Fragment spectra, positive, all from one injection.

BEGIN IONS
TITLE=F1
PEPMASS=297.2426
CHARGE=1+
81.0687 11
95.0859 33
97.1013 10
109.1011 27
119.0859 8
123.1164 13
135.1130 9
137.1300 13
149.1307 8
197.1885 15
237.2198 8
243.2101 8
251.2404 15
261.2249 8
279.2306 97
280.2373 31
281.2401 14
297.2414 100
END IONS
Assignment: Ion formula C18H33O3+; adduct and structure open. Confidence 1.00. Eluted at 6.1 min.
Peaks:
95.0859 C7H11+
97.1013 C7H13+
109.1011 C8H13+ loss of C10H20O3
119.0859 C9H11+ loss of C9H22O3
123.1164 C9H15+ loss of C9H18O3
237.2198 C16H29O+ loss of C2H4O2
243.2101 C18H27+ loss of 3 H2O
279.2306 C18H31O2+ loss of H2O
297.2414 precursor

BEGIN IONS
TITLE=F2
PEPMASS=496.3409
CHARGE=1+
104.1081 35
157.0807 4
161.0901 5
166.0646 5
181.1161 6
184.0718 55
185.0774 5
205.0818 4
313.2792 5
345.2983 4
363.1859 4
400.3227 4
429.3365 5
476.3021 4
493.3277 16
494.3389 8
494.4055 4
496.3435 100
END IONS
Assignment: Level 3: LPC 16:0 | C24H50NO7P | [M+H]+. Eluted at 6.2 min.
Peaks:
166.0646 C12H8N+
184.0718 C9H12O4+•
345.2983 C20H41O4+ loss of C4H10NO3P
496.3435 precursor

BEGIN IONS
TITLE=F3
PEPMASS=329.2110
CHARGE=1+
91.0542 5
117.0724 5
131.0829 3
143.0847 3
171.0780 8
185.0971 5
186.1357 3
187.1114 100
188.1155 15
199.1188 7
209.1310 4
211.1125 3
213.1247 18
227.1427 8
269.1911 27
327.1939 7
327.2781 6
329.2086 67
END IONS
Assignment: Ion C21H29O3+, likely [M+H]+ of C21H28O3; structure open. Confidence 0.98. Eluted at 6.3 min.
Candidates, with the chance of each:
0.38 methyl 7-oxodehydroabietate, COC(=O)C1(C)CCCC2(C)c3ccc(C(C)C)cc3C(=O)CC12 as [M+H]+
0.08 COC(=O)C1(C)CCCC2(C)c3cc(O)c(C(C)C)cc3C=CC12 as [M+H]+
0.04 COC(=O)C1(C)CCCC2(C)c3cc(OC)c(C(C)O)cc3CCC12 as [M+H-H2O]+
0.50 none of these
Peaks:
91.0542 C7H7+
187.1114 C13H15O+ loss of C8H14O2
227.1427 C16H19O+ loss of C5H10O2
329.2086 precursor
